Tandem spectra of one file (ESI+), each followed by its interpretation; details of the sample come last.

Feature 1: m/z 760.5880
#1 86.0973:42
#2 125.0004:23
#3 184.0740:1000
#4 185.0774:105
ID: Ion C42H83NO8P+, likely [M+H]+ of C42H82NO8P; structure open. Likely class: Glycerophospholipids. RT 11.4 min. Energy setting: 25.
Fragment ions: 184.0740 = C5H15NO4P+; 86.0973 = C5H12N+

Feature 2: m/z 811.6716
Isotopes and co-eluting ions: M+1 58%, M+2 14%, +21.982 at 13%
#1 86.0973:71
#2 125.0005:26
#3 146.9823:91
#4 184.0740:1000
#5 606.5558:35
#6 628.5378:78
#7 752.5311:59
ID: [M+H]+ of SM 42:3;O2, C47H91N2O6P. RT 11.4 min. Energy setting: 25.
Fragment ions: 184.0740 = C5H15NO4P+; 86.0973 = C5H12N+

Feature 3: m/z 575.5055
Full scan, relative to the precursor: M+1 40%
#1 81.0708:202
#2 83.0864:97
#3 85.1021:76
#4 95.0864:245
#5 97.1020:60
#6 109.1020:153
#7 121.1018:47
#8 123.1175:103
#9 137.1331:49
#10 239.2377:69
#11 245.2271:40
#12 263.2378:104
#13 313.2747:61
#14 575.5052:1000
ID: Ion C37H67O4+, likely [M+H-H2O]+ of C37H68O5; structure open. Likely class: Glycerolipids. RT 11.5 min. Energy setting: 25.
Fragment ions: 575.5052 = precursor; 137.1331 = C10H17+; 123.1175 = C9H15+; 121.1018 = C9H13+; 109.1020 = C8H13+; 97.1020 = C7H13+; 95.0864 = C7H11+; 85.1021 = C6H13+; 83.0864 = C6H11+; 81.0708 = C6H9+

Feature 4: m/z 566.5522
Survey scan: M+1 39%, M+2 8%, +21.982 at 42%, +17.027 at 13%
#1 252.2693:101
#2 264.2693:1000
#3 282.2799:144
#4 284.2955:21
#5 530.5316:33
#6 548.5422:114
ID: [M+H]+ of Cer 18:1;O2/18:0, C36H71NO3 (rule-based lipid annotation). RT 11.6 min. Energy setting: 25.
Fragment ions: 548.5422 = C36H70NO2+ (loss of H2O)

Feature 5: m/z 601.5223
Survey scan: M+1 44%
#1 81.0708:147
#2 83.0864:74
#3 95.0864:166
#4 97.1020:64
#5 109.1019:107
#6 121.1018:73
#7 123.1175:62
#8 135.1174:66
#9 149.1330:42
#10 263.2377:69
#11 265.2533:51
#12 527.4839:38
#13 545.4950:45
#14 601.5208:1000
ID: Ion C39H69O4+, likely [M+H-H2O]+ of C39H70O5; structure open. Likely class: Glycerolipids. RT 11.6 min. Energy setting: 25.
Fragment ions: 601.5208 = precursor; 545.4950 = C36H65O3+ (loss of C3H4O); 149.1330 = C11H17+; 135.1174 = C10H15+; 123.1175 = C9H15+; 121.1018 = C9H13+; 109.1019 = C8H13+; 97.1020 = C7H13+; 95.0864 = C7H11+; 83.0864 = C6H11+; 81.0708 = C6H9+

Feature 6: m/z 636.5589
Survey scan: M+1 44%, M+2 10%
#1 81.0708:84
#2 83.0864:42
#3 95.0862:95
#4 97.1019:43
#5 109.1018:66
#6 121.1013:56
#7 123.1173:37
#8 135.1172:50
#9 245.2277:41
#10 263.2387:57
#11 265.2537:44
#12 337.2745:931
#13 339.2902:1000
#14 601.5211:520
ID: DG 18:1_18:2, C39H70O5, [M+NH4]+; diacylglycerol by its class-specific fragments. RT 11.6 min. Energy setting: 25.
Fragment ions: 265.2537 = C18H33O+; 263.2387 = C18H31O+; 245.2277 = C18H29+; 135.1172 = C10H15+; 121.1013 = C9H13+; 109.1018 = C8H13+; 97.1019 = C7H13+; 95.0862 = C7H11+; 83.0864 = C6H11+; 81.0708 = C6H9+

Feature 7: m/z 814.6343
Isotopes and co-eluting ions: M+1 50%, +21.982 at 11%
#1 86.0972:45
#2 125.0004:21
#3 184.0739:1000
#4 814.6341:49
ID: Ion C46H89NO8P+, likely [M+H]+ of C46H88NO8P; structure open. Likely class: Glycerophospholipids. RT 11.6 min. Energy setting: 25.
Fragment ions: 814.6341 = precursor; 184.0739 = C5H15NO4P+; 86.0972 = C5H12N+

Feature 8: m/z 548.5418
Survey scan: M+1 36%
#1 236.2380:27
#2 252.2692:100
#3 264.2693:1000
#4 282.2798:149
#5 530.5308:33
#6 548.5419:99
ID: ceramide; Cer 18:1;O2/18:0; C36H71NO3; [M+H-H2O]+. RT 11.6 min. Energy setting: 25.

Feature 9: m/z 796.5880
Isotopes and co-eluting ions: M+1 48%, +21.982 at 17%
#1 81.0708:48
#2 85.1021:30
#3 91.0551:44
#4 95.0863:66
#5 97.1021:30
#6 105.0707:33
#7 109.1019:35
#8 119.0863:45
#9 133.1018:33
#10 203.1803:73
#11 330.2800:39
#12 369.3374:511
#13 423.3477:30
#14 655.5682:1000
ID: Lipid: PE 40:4 (C45H82NO8P, [M+H]+). RT 11.7 min. Energy setting: 25.
Fragment ions: 203.1803 = C15H23+; 119.0863 = C9H11+; 95.0863 = C7H11+; 91.0551 = C7H7+; 81.0708 = C6H9+

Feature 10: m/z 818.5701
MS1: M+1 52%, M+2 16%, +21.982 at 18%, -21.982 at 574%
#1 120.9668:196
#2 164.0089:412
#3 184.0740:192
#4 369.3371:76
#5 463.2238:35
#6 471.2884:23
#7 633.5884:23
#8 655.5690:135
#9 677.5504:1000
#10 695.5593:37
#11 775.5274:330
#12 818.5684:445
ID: Composition C45H82NNaO8P+; not identified further. Likely class: Glycerophospholipids. RT 11.7 min. Energy setting: 25.
Fragment ions: 818.5684 = precursor; 677.5504 = C43H74NaO4+; 164.0089 = C2H8NNaO4P+

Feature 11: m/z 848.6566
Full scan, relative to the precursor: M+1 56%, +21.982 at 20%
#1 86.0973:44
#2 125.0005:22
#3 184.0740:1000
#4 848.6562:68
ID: Lipid: PC O-42:6 (C50H90NO7P, [M+H]+). Only the total of carbons and double bonds is known. RT 11.7 min. Energy setting: 25.
Fragment ions: 848.6562 = precursor; 184.0740 = C5H15NO4P+; 86.0973 = C5H12N+

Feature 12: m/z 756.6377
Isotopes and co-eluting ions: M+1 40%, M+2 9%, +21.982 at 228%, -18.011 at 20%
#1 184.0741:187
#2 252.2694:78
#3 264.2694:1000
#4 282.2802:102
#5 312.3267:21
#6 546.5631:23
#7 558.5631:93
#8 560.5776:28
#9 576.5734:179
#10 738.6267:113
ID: hexosylceramide; HexCer 18:1;O2/20:0; C44H85NO8; [M+H]+. RT 11.7 min. Energy setting: 25.
Fragment ions: 558.5631 = C38H72NO+; 282.2802 = C18H36NO+

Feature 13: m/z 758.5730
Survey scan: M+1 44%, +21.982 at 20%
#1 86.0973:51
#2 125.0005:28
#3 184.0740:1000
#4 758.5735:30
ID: [M+H]+ of PC 34:2, C42H80NO8P (rule-based lipid annotation). RT 11.7 min. Energy setting: 25.
Fragment ions: 758.5735 = precursor; 184.0740 = C5H15NO4P+; 86.0973 = C5H12N+

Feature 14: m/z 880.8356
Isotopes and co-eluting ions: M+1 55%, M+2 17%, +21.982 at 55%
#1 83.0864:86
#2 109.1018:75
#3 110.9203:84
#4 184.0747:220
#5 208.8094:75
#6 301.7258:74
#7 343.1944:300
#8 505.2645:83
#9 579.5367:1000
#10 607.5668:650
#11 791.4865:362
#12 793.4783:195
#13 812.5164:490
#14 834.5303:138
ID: triacylglycerol; TG 52:0; C55H106O6; [M+NH4]+. Only the total of carbons and double bonds is known. RT 11.8 min. Energy setting: 25.
Fragment ions: 579.5367 = C37H71O4+; 109.1018 = C8H13+; 83.0864 = C6H11+

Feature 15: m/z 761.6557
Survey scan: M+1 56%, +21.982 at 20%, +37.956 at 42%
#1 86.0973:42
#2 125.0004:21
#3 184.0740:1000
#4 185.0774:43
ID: Ion C43H90N2O6P+, likely [M+H]+ of C43H89N2O6P; structure open. Likely class: Sphingolipids. RT 11.8 min. Energy setting: 25.
Fragment ions: 184.0740 = C5H15NO4P+; 86.0973 = C5H12N+

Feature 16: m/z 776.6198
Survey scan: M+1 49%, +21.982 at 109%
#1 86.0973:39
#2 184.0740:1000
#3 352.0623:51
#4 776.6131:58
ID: [M+H]+ of PC 35:0, C43H86NO8P. RT 11.8 min. Energy setting: 25.
Fragment ions: 184.0740 = C5H15NO4P+

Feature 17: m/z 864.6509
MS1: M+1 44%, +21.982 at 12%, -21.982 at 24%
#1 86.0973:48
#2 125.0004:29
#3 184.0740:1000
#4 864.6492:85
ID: Ion C50H91NO8P+, likely [M+H]+ of C50H90NO8P; structure open. Likely class: Glycerophospholipids. RT 11.8 min. Energy setting: 25.
Fragment ions: 864.6492 = precursor; 184.0740 = C5H15NO4P+; 86.0973 = C5H12N+

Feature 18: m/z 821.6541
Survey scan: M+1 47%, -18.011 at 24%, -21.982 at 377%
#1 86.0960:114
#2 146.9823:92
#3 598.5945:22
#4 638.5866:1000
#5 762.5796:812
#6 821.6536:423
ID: Ion C46H91N2NaO6P+, likely [M+Na]+ of C46H91N2O6P; structure open. Likely class: Sphingolipids. RT 11.9 min. Energy setting: 25.
Fragment ions: 821.6536 = precursor; 146.9823 = C2H5NaO4P+

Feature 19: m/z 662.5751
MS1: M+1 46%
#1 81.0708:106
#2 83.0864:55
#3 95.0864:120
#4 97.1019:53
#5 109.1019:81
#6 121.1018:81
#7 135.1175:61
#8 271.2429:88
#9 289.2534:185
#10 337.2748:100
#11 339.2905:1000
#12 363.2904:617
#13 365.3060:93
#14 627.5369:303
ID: Head-group and chain ions give diacylglycerol: DG 18:1_20:3, C41H72O5, [M+NH4]+. RT 11.9 min. Energy setting: 25.
Fragment ions: 135.1175 = C10H15+; 121.1018 = C9H13+; 109.1019 = C8H13+; 97.1019 = C7H13+; 95.0864 = C7H11+; 83.0864 = C6H11+; 81.0708 = C6H9+

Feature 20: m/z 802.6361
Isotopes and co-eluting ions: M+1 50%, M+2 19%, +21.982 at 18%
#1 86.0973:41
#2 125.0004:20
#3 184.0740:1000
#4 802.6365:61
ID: [M+H]+ of PC 37:1, C45H88NO8P (rule-based lipid annotation). Only the total of carbons and double bonds is known. RT 11.9 min. Energy setting: 25.
Fragment ions: 802.6365 = precursor; 184.0740 = C5H15NO4P+; 86.0973 = C5H12N+

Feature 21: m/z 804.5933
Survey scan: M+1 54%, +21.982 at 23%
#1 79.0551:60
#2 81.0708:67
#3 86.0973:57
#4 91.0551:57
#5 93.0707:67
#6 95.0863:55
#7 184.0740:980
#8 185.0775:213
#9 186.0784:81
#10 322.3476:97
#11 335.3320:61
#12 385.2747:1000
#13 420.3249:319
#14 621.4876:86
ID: Composition C47H83NO7P+; not identified further. Likely class: Glycerophospholipids. RT 11.9 min. Energy setting: 25.
Fragment ions: 621.4876 = C34H70O7P+; 385.2747 = C18H42O6P+; 184.0740 = C5H15NO4P+; 95.0863 = C7H11+; 93.0707 = C7H9+; 91.0551 = C7H7+; 86.0973 = C5H12N+; 81.0708 = C6H9+; 79.0551 = C6H7+

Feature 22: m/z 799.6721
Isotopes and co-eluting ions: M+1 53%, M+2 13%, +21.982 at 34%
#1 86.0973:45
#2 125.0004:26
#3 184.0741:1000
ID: [M+H]+ of SM 41:2;O2, C46H91N2O6P. RT 11.9 min. Energy setting: 25.
Fragment ions: 184.0741 = C5H15NO4P+; 86.0973 = C5H12N+

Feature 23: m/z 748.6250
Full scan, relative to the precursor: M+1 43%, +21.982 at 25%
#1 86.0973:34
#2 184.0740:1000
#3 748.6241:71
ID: [M+H]+ of PC O-34:0, C42H86NO7P. RT 11.9 min. Energy setting: 25.
Fragment ions: 748.6241 = precursor; 184.0740 = C5H15NO4P+

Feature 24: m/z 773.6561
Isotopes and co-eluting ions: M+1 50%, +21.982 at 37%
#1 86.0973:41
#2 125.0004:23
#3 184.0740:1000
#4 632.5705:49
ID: [M+H]+ of SM 39:1;O2, C44H89N2O6P. RT 12.0 min. Energy setting: 25.
Fragment ions: 184.0740 = C5H15NO4P+; 86.0973 = C5H12N+

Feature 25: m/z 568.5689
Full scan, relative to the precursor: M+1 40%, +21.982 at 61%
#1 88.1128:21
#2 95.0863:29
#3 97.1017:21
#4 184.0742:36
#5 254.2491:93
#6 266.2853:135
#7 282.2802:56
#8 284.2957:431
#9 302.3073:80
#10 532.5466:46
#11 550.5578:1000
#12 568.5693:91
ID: C36H73NO3, seen as [M+H]+: Cer 36:0;O2. Class: ceramide. RT 12.1 min. Energy setting: 25.
Fragment ions: 568.5693 = precursor; 550.5578 = C36H72NO2+ (loss of H2O); 302.3073 = C18H40NO2+; 266.2853 = C18H36N+; 97.1017 = C7H13+; 95.0863 = C7H11+

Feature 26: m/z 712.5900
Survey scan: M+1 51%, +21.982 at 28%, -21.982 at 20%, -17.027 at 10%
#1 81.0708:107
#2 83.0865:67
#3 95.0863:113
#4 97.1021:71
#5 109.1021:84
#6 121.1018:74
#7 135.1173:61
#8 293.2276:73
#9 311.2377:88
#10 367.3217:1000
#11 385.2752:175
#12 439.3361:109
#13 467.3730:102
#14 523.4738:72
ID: Level 3: DG 20:1_22:6 | C45H74O5 | [M+NH4]+. RT 12.1 min. Energy setting: 25.
Fragment ions: 385.2752 = C25H37O3+; 293.2276 = C22H29+; 135.1173 = C10H15+; 121.1018 = C9H13+; 109.1021 = C8H13+; 97.1021 = C7H13+; 95.0863 = C7H11+; 83.0865 = C6H11+; 81.0708 = C6H9+

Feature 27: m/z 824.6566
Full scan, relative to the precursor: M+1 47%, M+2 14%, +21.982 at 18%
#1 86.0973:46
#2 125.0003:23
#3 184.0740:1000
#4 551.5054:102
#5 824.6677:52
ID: Level 3: PC O-40:4 | C48H90NO7P | [M+H]+. RT 12.1 min. Energy setting: 25.
Fragment ions: 824.6677 = precursor; 551.5054 = C35H67O4+; 184.0740 = C5H15NO4P+; 86.0973 = C5H12N+

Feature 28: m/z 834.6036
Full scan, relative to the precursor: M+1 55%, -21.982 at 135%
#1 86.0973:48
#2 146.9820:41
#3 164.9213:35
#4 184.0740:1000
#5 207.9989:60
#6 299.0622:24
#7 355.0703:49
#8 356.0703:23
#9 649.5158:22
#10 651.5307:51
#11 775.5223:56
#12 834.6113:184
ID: [M+H]+ of PC 40:6, C48H84NO8P. RT 12.1 min. Energy setting: 25.
Fragment ions: 834.6113 = precursor; 184.0740 = C5H15NO4P+; 86.0973 = C5H12N+

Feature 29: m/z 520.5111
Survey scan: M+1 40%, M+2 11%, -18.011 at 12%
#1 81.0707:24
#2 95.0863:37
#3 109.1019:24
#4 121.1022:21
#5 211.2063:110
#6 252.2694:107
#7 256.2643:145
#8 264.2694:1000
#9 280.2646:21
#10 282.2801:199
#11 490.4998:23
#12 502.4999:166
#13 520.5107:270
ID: Head-group and chain ions give ceramide: Cer 18:1;O2/16:0, C34H67NO3, [M+H-H2O]+. RT 12.1 min. Energy setting: 25.

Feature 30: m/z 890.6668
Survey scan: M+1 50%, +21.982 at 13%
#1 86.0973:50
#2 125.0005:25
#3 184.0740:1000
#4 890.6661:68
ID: [M+H]+ of PC 44:6, C52H92NO8P. RT 12.2 min. Energy setting: 25.
Fragment ions: 890.6661 = precursor; 184.0740 = C5H15NO4P+; 86.0973 = C5H12N+

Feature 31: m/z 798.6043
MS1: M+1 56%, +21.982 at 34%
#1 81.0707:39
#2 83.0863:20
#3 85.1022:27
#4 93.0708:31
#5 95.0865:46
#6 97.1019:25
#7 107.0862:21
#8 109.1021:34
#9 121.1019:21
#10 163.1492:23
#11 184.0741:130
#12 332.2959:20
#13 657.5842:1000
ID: Composition C45H85NO8P+; not identified further. Likely class: Glycerophospholipids. RT 12.2 min. Energy setting: 25.
Fragment ions: 657.5842 = C43H77O4+; 184.0741 = C5H15NO4P+; 95.0865 = C7H11+

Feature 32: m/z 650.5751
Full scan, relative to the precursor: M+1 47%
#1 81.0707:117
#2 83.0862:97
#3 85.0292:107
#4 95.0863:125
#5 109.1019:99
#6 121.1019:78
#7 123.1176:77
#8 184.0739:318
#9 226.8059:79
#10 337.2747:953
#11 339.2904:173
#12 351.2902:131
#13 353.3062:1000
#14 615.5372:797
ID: DG 18:2_19:1, C40H72O5, [M+NH4]+; diacylglycerol by its class-specific fragments. RT 12.2 min. Energy setting: 25.
Fragment ions: 615.5372 = C40H71O4+ (loss of H2O + NH3); 123.1176 = C9H15+; 121.1019 = C9H13+; 109.1019 = C8H13+; 95.0863 = C7H11+; 85.0292 = C4H5O2+; 83.0862 = C6H11+; 81.0707 = C6H9+

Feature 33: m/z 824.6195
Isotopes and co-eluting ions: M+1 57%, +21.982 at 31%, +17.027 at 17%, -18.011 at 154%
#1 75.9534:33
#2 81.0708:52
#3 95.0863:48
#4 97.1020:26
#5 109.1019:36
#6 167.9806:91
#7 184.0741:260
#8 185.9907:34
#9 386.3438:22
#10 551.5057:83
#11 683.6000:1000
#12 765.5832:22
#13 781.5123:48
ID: Composition C47H87NO8P+; not identified further. Likely class: Glycerophospholipids. RT 12.2 min. Energy setting: 25.
Fragment ions: 683.6000 = C45H79O4+; 551.5057 = C35H67O4+; 184.0741 = C5H15NO4P+; 95.0863 = C7H11+; 81.0708 = C6H9+

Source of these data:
MS platform: Thermo Q Exactive Plus Orbitrap
This injection: method: positive mode, reversed phase C18; run type: pooled QC; chromatography: Reversed phase; ACQUITY UPLC CSH C18 (100 x 2.1mm,1.7um); material: Liver
Study: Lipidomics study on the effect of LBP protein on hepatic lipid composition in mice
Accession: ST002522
